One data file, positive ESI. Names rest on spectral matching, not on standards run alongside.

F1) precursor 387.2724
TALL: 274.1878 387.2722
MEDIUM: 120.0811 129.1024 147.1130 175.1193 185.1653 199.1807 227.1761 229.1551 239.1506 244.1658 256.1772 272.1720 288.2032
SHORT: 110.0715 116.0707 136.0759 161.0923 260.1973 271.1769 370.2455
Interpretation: C17H35N6O4+; most likely C17H34N6O4 as [M+H]+. No structure assigned. Class: Polypeptides. (p = 0.97). Retention 1.7 min.
Peak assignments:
387.2722 C17H35N6O4+ (precursor)
370.2455 C17H32N5O4+ (NH3 lost)
288.2032 C12H26N5O3+ (C5H9NO lost)
274.1878 C11H24N5O3+
272.1720 C11H22N5O3+
271.1769 C12H23N4O3+
260.1973 C12H26N3O3+
256.1772 C11H22N5O2+
244.1658 C11H22N3O3+
239.1506 C11H19N4O2+
229.1551 C11H21N2O3+
227.1761 C12H23N2O2+
199.1807 C11H23N2O+
185.1653 C10H21N2O+
175.1193 C6H15N4O2+
161.0923 C6H13N2O3+
147.1130 C6H15N2O2+
136.0759 C8H10NO+
129.1024 C6H13N2O+
120.0811 C8H10N+
116.0707 C5H10NO2+
110.0715 C5H8N3+

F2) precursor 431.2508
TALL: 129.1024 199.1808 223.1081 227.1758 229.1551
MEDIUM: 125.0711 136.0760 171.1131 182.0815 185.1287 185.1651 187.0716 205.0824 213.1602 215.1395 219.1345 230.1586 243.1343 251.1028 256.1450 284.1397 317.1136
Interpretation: C19H35N4O7+; most likely C19H34N4O7 as [M+H]+. No structure assigned. (p = 0.98). Retention 1.7 min.
Peak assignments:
284.1397 C16H18N3O2+
243.1343 C11H19N2O4+
229.1551 C11H21N2O3+
227.1758 C12H23N2O2+
223.1081 C11H15N2O3+
219.1345 C9H19N2O4+
215.1395 C10H19N2O3+
213.1602 C11H21N2O2+
205.0824 C7H13N2O5+
199.1808 C11H23N2O+
187.0716 C7H11N2O4+
185.1651 C10H21N2O+
185.1287 C9H17N2O2+
182.0815 C9H12NO3+
171.1131 C8H15N2O2+
136.0760 C8H10NO+
129.1024 C6H13N2O+
125.0711 C6H9N2O+

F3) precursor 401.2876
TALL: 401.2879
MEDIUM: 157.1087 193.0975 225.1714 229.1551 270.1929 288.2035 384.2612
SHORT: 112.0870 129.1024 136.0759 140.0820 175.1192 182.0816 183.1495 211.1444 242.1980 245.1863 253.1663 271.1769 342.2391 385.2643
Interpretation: The ion is C18H37N6O4+. (p = 1.00). Retention 1.8 min.
Peak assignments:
401.2879 C18H37N6O4+ (precursor)
384.2612 C18H34N5O4+ (NH3 lost)
342.2391 C17H32N3O4+ (CH5N3 lost)
288.2035 C12H26N5O3+
271.1769 C12H23N4O3+
270.1929 C12H24N5O2+
253.1663 C12H21N4O2+
245.1863 C12H25N2O3+
242.1980 C11H24N5O+
229.1551 C11H21N2O3+
225.1714 C11H21N4O+
211.1444 C11H19N2O2+
193.0975 C10H13N2O2+
183.1495 C10H19N2O+
182.0816 C9H12NO3+
175.1192 C6H15N4O2+
157.1087 C6H13N4O+
140.0820 C6H10N3O+
136.0759 C8H10NO+
129.1024 C6H13N2O+
112.0870 C5H10N3+

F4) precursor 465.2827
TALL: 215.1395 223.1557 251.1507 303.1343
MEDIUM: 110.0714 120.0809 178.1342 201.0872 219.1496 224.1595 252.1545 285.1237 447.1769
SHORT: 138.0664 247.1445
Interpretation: C22H37N6O5+; most likely C22H36N6O5 as [M+H]+. No structure assigned. (p = 1.00). Retention 1.8 min.
Peak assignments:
303.1343 C16H19N2O4+
251.1507 C12H19N4O2+
247.1445 C14H19N2O2+
223.1557 C11H19N4O+
219.1496 C13H19N2O+
215.1395 C10H19N2O3+
201.0872 C8H13N2O4+
178.1342 C10H16N3+
138.0664 C6H8N3O+
120.0809 C8H10N+
110.0714 C5H8N3+

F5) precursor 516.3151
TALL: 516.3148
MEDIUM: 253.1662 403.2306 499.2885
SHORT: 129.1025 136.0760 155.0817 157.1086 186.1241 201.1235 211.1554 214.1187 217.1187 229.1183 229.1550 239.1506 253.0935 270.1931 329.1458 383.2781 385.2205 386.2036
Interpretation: C22H42N7O7+; most likely C22H41N7O7 as [M+H]+. No structure assigned. (p = 0.92). Retention 1.8 min.
Peak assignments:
516.3148 C22H42N7O7+ (precursor)
499.2885 C22H39N6O7+ (NH3 lost)
403.2306 C16H31N6O6+
386.2036 C16H28N5O6+
385.2205 C16H29N6O5+
329.1458 C13H21N4O6+
270.1931 C12H24N5O2+
253.1662 C12H21N4O2+
253.0935 C10H13N4O4+
239.1506 C11H19N4O2+
229.1550 C11H21N2O3+
229.1183 C10H17N2O4+
217.1187 C9H17N2O4+
214.1187 C9H16N3O3+
211.1554 C10H19N4O+
201.1235 C9H17N2O3+
186.1241 C8H16N3O2+
157.1086 C6H13N4O+
155.0817 C7H11N2O2+
136.0760 C8H10NO+
129.1025 C6H13N2O+

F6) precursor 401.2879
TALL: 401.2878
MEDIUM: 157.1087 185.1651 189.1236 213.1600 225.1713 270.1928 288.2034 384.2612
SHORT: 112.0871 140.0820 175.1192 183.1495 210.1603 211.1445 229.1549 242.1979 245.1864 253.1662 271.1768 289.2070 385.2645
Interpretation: The ion is C18H37N6O4+. (p = 0.93). Retention 1.9 min.
Peak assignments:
401.2878 C18H37N6O4+ (precursor)
384.2612 C18H34N5O4+ (NH3 lost)
288.2034 C12H26N5O3+
271.1768 C12H23N4O3+
270.1928 C12H24N5O2+
253.1662 C12H21N4O2+
245.1864 C12H25N2O3+
242.1979 C11H24N5O+
229.1549 C11H21N2O3+
225.1713 C11H21N4O+
213.1600 C11H21N2O2+
211.1445 C11H19N2O2+
210.1603 C11H20N3O+
189.1236 C8H17N2O3+
185.1651 C10H21N2O+
183.1495 C10H19N2O+
175.1192 C6H15N4O2+
157.1087 C6H13N4O+
140.0820 C6H10N3O+
112.0871 C5H10N3+

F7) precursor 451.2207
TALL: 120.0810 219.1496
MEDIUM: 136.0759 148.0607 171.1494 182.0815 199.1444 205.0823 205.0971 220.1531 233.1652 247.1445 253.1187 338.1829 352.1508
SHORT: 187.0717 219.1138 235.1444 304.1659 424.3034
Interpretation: C21H31N4O7+; most likely C21H30N4O7 as [M+H]+. No structure assigned. (p = 0.94). Retention 1.9 min.
Peak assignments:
352.1508 C16H22N3O6+ (C5H9NO lost)
304.1659 C16H22N3O3+
253.1187 C12H17N2O4+
247.1445 C14H19N2O2+
235.1444 C13H19N2O2+
233.1652 C14H21N2O+
219.1496 C13H19N2O+
219.1138 C12H15N2O2+
205.0971 C11H13N2O2+
205.0823 C7H13N2O5+
199.1444 C10H19N2O2+
187.0717 C7H11N2O4+
182.0815 C9H12NO3+
171.1494 C9H19N2O+
148.0607 C5H10NO4+
136.0759 C8H10NO+
120.0810 C8H10N+
Chance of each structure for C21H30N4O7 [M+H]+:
CC(C)C(NC(=O)C(N)Cc1ccccc1)C(=O)NCC(=O)NC(CCC(=O)O)C(=O)O (in silico) (0.16)
none of these (0.84)

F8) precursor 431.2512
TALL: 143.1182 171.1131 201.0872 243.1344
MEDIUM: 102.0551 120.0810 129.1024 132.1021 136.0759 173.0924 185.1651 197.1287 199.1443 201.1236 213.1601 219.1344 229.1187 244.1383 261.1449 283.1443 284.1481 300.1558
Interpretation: C19H35N4O7+; most likely C19H34N4O7 as [M+H]+. No structure assigned. (p = 0.93). Retention 2.0 min.
Peak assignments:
300.1558 C13H22N3O5+
283.1443 C17H19N2O2+
261.1449 C11H21N2O5+
243.1344 C11H19N2O4+
229.1187 C10H17N2O4+
219.1344 C9H19N2O4+
213.1601 C11H21N2O2+
201.1236 C9H17N2O3+
201.0872 C8H13N2O4+
199.1443 C10H19N2O2+
197.1287 C10H17N2O2+
185.1651 C10H21N2O+
173.0924 C7H13N2O3+
171.1131 C8H15N2O2+
143.1182 C7H15N2O+
136.0759 C8H10NO+
132.1021 C6H14NO2+
129.1024 C6H13N2O+
120.0810 C8H10N+
102.0551 C4H8NO2+

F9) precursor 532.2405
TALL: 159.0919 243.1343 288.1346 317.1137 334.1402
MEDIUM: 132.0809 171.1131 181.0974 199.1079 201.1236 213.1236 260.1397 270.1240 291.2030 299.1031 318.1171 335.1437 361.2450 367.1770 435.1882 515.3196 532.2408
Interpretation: C25H34N5O8+; most likely C25H33N5O8 as [M+H]+. No structure assigned. (p = 1.00). Retention 2.1 min.
Peak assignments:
532.2408 C25H34N5O8+ (precursor)
435.1882 C20H27N4O7+ (C5H7NO lost)
367.1770 C20H23N4O3+
334.1402 C16H20N3O5+
317.1137 C16H17N2O5+
299.1031 C16H15N2O4+
291.2030 C12H27N4O4+
288.1346 C15H18N3O3+
270.1240 C15H16N3O2+
260.1397 C14H18N3O2+
243.1343 C11H19N2O4+
213.1236 C10H17N2O3+
201.1236 C9H17N2O3+
199.1079 C9H15N2O3+
181.0974 C9H13N2O2+
171.1131 C8H15N2O2+
159.0919 C10H11N2+
132.0809 C9H10N+
Chance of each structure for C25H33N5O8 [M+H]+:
CC(O)C(NC(=O)C1CCCN1)C(=O)NC(Cc1c[nH]c2ccccc12)C(=O)NC(CCC(=O)O)C(=O)O (in silico) (0.21)
none of these (0.79)

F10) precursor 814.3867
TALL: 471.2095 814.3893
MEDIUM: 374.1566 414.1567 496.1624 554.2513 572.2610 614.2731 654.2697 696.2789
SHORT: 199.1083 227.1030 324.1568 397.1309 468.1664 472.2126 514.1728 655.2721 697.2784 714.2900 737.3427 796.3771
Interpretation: No confident match or formula. Retention 2.1 min.

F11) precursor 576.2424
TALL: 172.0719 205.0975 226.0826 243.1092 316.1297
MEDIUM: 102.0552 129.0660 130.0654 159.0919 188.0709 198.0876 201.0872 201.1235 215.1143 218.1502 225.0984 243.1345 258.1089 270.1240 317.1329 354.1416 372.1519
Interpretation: C25H34N7O9+; most likely C25H33N7O9 as [M+H]+. No structure assigned. (p = 1.00). Retention 2.2 min.
Peak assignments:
372.1519 C14H22N5O7+
354.1416 C14H20N5O6+
316.1297 C16H18N3O4+
270.1240 C15H16N3O2+
258.1089 C10H16N3O5+
243.1345 C11H19N2O4+
243.1092 C9H15N4O4+
226.0826 C9H12N3O4+
225.0984 C9H13N4O3+
218.1502 C9H20N3O3+
215.1143 C8H15N4O3+
205.0975 C11H13N2O2+
201.1235 C9H17N2O3+
201.0872 C8H13N2O4+
198.0876 C8H12N3O3+
188.0709 C11H10NO2+
172.0719 C6H10N3O3+
159.0919 C10H11N2+
130.0654 C9H8N+
129.0660 C5H9N2O2+
102.0552 C4H8NO2+

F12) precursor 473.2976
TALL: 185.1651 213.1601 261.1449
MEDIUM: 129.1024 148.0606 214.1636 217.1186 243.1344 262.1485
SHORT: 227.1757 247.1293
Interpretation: C22H41N4O7+; most likely C22H40N4O7 as [M+H]+. No structure assigned. (p = 0.99). Retention 2.3 min.
Peak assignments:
261.1449 C11H21N2O5+
247.1293 C10H19N2O5+
243.1344 C11H19N2O4+
227.1757 C12H23N2O2+
217.1186 C9H17N2O4+
213.1601 C11H21N2O2+
185.1651 C10H21N2O+
148.0606 C5H10NO4+
129.1024 C6H13N2O+

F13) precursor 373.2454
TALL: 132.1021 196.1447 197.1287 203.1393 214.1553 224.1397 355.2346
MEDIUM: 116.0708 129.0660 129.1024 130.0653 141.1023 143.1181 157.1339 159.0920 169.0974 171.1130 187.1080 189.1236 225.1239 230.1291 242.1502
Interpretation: C17H33N4O5+; most likely C17H32N4O5 as [M+H]+. No structure assigned. (p = 0.97). Retention 2.3 min.
Peak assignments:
355.2346 C17H31N4O4+ (H2O lost)
242.1502 C11H20N3O3+
225.1239 C11H17N2O3+
224.1397 C11H18N3O2+
214.1553 C10H20N3O2+
203.1393 C9H19N2O3+
197.1287 C10H17N2O2+
196.1447 C10H18N3O+
189.1236 C8H17N2O3+
187.1080 C8H15N2O3+
171.1130 C8H15N2O2+
169.0974 C8H13N2O2+
159.0920 C10H11N2+
157.1339 C8H17N2O+
143.1181 C7H15N2O+
141.1023 C7H13N2O+
132.1021 C6H14NO2+
130.0653 C9H8N+
129.1024 C6H13N2O+
129.0660 C5H9N2O2+
116.0708 C5H10NO2+

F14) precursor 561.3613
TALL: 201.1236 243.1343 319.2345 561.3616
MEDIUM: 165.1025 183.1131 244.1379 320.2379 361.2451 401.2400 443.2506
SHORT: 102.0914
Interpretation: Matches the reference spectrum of deferoxamine. Formula C25H48N6O8, ion [M+H]+, structure CC(=O)N(O)CCCCCNC(=O)CCC(=O)N(O)CCCCCNC(=O)CCC(=O)N(O)CCCCCN. No standard was run, so an isomer is possible. Retention 2.3 min.
Peak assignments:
561.3616 C25H49N6O8+ (precursor)
443.2506 C20H35N4O7+
401.2400 C18H33N4O6+
361.2451 C16H33N4O5+
319.2345 C14H31N4O4+ (*N(O)CCCCCNC(=O)CCC(=O)N(O)CCCCCN)
243.1343 C11H19N2O4+ (*C(=O)CCC(=O)NCCCCCN(O)C(C)=O)
201.1236 C9H17N2O3+
183.1131 C9H15N2O2+
165.1025 C9H13N2O+
102.0914 C5H12NO+

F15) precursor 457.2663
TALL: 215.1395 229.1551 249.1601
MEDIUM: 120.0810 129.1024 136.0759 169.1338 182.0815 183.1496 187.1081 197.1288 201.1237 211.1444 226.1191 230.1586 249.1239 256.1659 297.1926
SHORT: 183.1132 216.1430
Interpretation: C21H37N4O7+; most likely C21H36N4O7 as [M+H]+. No structure assigned. (p = 0.95). Retention 2.4 min.
Peak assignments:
297.1926 C14H25N4O3+
256.1659 C12H22N3O3+
249.1601 C14H21N2O2+
249.1239 C13H17N2O3+
229.1551 C11H21N2O3+
226.1191 C10H16N3O3+
215.1395 C10H19N2O3+
211.1444 C11H19N2O2+
201.1237 C9H17N2O3+
197.1288 C10H17N2O2+
187.1081 C8H15N2O3+
183.1496 C10H19N2O+
183.1132 C9H15N2O2+
182.0815 C9H12NO3+
169.1338 C9H17N2O+
136.0759 C8H10NO+
129.1024 C6H13N2O+
120.0810 C8H10N+

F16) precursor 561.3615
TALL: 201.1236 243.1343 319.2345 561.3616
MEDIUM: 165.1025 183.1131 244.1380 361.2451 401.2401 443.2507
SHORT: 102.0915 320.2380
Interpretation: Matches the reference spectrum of deferoxamine. Formula C25H48N6O8, ion [M+H]+, structure O=C(CCC(=O)N(O)CCCCCN)NCCCCCN(O)C(=O)CCC(=O)NCCCCCN(O)C(C)=O. Retention 2.4 min.
Peak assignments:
561.3616 C25H49N6O8+ (precursor)
443.2507 C20H35N4O7+
401.2401 C18H33N4O6+
361.2451 C16H33N4O5+
319.2345 C14H31N4O4+ (*N(O)CCCCCNC(=O)CCC(=O)N(O)CCCCCN)
243.1343 C11H19N2O4+ (*C(=O)CCC(=O)NCCCCCN(O)C(C)=O)
201.1236 C9H17N2O3+
183.1131 C9H15N2O2+
165.1025 C9H13N2O+
102.0915 C5H12NO+

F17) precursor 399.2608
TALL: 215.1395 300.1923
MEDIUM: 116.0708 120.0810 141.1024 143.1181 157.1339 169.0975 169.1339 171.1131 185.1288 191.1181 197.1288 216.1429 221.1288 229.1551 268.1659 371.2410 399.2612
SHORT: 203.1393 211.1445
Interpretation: C19H35N4O5+; most likely C19H34N4O5 as [M+H]+. No structure assigned. (p = 0.99). Retention 2.4 min.
Peak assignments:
399.2612 C19H35N4O5+ (precursor)
300.1923 C14H26N3O4+ (C5H9NO lost)
268.1659 C13H22N3O3+
229.1551 C11H21N2O3+
221.1288 C12H17N2O2+
215.1395 C10H19N2O3+
211.1445 C11H19N2O2+
203.1393 C9H19N2O3+
197.1288 C10H17N2O2+
191.1181 C11H15N2O+
185.1288 C9H17N2O2+
171.1131 C8H15N2O2+
169.1339 C9H17N2O+
169.0975 C8H13N2O2+
157.1339 C8H17N2O+
143.1181 C7H15N2O+
141.1024 C7H13N2O+
120.0810 C8H10N+
116.0708 C5H10NO2+

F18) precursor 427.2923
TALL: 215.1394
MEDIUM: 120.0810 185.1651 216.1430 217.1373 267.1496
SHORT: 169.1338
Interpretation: C21H39N4O5+; most likely C21H38N4O5 as [M+H]+. No structure assigned. (p = 0.93). Retention 2.4 min.
Peak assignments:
215.1394 C10H19N2O3+
185.1651 C10H21N2O+
169.1338 C9H17N2O+
120.0810 C8H10N+
Chance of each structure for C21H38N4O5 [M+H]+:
CC(C)CC(NC(=O)C(N)C(C)C)C(=O)N1CCCC1C(=O)NC(C(=O)O)C(C)C (0.30)
CCC(C)C(NC(=O)C(N)C(C)C)C(=O)N1CCCC1C(=O)NC(C(=O)O)C(C)C (in silico) (0.06)
CC(C)CC(N)C(=O)NC(C(=O)N1CCCC1C(=O)NC(C(=O)O)C(C)C)C(C)C (in silico) (0.03)
CCC(C)C(N)C(=O)NC(C(=O)N1CCCC1C(=O)NC(C(=O)O)C(C)C)C(C)C (in silico) (0.03)
none of these (0.58)

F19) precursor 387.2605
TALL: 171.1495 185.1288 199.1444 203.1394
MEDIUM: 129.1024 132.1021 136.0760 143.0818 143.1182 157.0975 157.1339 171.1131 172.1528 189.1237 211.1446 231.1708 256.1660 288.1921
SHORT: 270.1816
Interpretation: C18H35N4O5+; most likely C18H34N4O5 as [M+H]+. No structure assigned. (p = 0.94). Retention 2.5 min.
Peak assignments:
288.1921 C13H26N3O4+ (C5H9NO lost)
270.1816 C13H24N3O3+
256.1660 C12H22N3O3+
231.1708 C11H23N2O3+
211.1446 C11H19N2O2+
203.1394 C9H19N2O3+
199.1444 C10H19N2O2+
189.1237 C8H17N2O3+
185.1288 C9H17N2O2+
171.1495 C9H19N2O+
171.1131 C8H15N2O2+
157.1339 C8H17N2O+
157.0975 C7H13N2O2+
143.1182 C7H15N2O+
143.0818 C6H11N2O2+
136.0760 C8H10NO+
132.1021 C6H14NO2+
129.1024 C6H13N2O+

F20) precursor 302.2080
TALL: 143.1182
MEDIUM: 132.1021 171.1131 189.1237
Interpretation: C14H28N3O4+; most likely C14H27N3O4 as [M+H]+. No structure assigned. (p = 0.99). Retention 2.5 min.
Peak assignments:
189.1237 C8H17N2O3+
171.1131 C8H15N2O2+
143.1182 C7H15N2O+
132.1021 C6H14NO2+
Chance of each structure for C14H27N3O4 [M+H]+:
Gly-Leu-Leu, CC(C)CC(NC(=O)C(CC(C)C)NC(=O)CN)C(=O)O (0.07)
Gly-Leu-Ile, CCC(C)C(NC(=O)C(CC(C)C)NC(=O)CN)C(=O)O (0.06)
CC(C)CC(N)C(=O)NCC(=O)NC(CC(C)C)C(=O)O (0.05)
none of these (0.82)

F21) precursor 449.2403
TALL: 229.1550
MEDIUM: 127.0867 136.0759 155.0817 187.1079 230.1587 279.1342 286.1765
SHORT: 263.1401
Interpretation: C22H33N4O6+; most likely C22H32N4O6 as [M+H]+. No structure assigned. (p = 0.96). Retention 2.5 min.
Peak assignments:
286.1765 C13H24N3O4+
279.1342 C14H19N2O4+
263.1401 C14H19N2O3+
229.1550 C11H21N2O3+
187.1079 C8H15N2O3+
155.0817 C7H11N2O2+
136.0759 C8H10NO+
127.0867 C6H11N2O+

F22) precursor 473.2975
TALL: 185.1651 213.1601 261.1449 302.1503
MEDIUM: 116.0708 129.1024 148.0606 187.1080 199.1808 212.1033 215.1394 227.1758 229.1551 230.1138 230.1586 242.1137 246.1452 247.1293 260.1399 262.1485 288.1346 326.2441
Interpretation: C22H41N4O7+; most likely C22H40N4O7 as [M+H]+. No structure assigned. (p = 0.95). Retention 2.5 min.
Peak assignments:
326.2441 C17H32N3O3+
261.1449 C11H21N2O5+
260.1399 C14H18N3O2+
247.1293 C10H19N2O5+
246.1452 C10H20N3O4+
242.1137 C10H16N3O4+
230.1138 C9H16N3O4+
229.1551 C11H21N2O3+
227.1758 C12H23N2O2+
215.1394 C10H19N2O3+
213.1601 C11H21N2O2+
212.1033 C9H14N3O3+
199.1808 C11H23N2O+
187.1080 C8H15N2O3+
185.1651 C10H21N2O+
148.0606 C5H10NO4+
129.1024 C6H13N2O+
116.0708 C5H10NO2+

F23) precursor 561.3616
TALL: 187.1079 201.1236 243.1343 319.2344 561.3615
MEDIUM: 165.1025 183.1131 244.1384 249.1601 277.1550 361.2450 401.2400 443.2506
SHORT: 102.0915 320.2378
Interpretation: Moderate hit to deferoxamine, CC(=O)N(O)CCCCCNC(=O)CCC(=O)N(O)CCCCCNC(=O)CCC(=O)N(O)CCCCCN; C25H48N6O8 as [M+H]+. The formula is firmer than the structure. Retention 2.5 min.
Peak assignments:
561.3615 C25H49N6O8+ (precursor)
443.2506 C20H35N4O7+
401.2400 C18H33N4O6+
361.2450 C16H33N4O5+
319.2344 C14H31N4O4+
243.1343 C11H19N2O4+
201.1236 C9H17N2O3+
183.1131 C9H15N2O2+
165.1025 C9H13N2O+
102.0915 C5H12NO+

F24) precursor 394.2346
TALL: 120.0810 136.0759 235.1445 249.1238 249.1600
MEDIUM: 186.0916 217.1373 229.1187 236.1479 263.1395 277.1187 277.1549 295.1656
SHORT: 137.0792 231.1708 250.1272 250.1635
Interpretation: C20H32N3O5+; most likely C20H31N3O5 as [M+H]+. No structure assigned. (p = 0.96). Retention 2.5 min.
Peak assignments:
295.1656 C15H23N2O4+ (C5H9NO lost)
277.1549 C15H21N2O3+
277.1187 C14H17N2O4+
263.1395 C14H19N2O3+
249.1600 C14H21N2O2+
249.1238 C13H17N2O3+
235.1445 C13H19N2O2+
231.1708 C11H23N2O3+
229.1187 C10H17N2O4+
186.0916 C12H12NO+
136.0759 C8H10NO+
120.0810 C8H10N+

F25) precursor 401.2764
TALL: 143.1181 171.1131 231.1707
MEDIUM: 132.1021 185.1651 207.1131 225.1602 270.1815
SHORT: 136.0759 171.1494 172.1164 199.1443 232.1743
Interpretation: C19H37N4O5+; most likely C19H36N4O5 as [M+H]+. No structure assigned. (p = 1.00). Retention 2.5 min.
Peak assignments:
270.1815 C13H24N3O3+
231.1707 C11H23N2O3+
225.1602 C12H21N2O2+
207.1131 C11H15N2O2+
199.1443 C10H19N2O2+
185.1651 C10H21N2O+
171.1494 C9H19N2O+
171.1131 C8H15N2O2+
143.1181 C7H15N2O+
136.0759 C8H10NO+
132.1021 C6H14NO2+

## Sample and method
Sample origin: Streptomyces sp.
Instrument: Q Exactive
Sample: medium: ISP-2 agar; extract: methanol; method: C18 reversed phase, positive mode DDA, Q Exactive; time: 14 days; material: culture extract
Dataset: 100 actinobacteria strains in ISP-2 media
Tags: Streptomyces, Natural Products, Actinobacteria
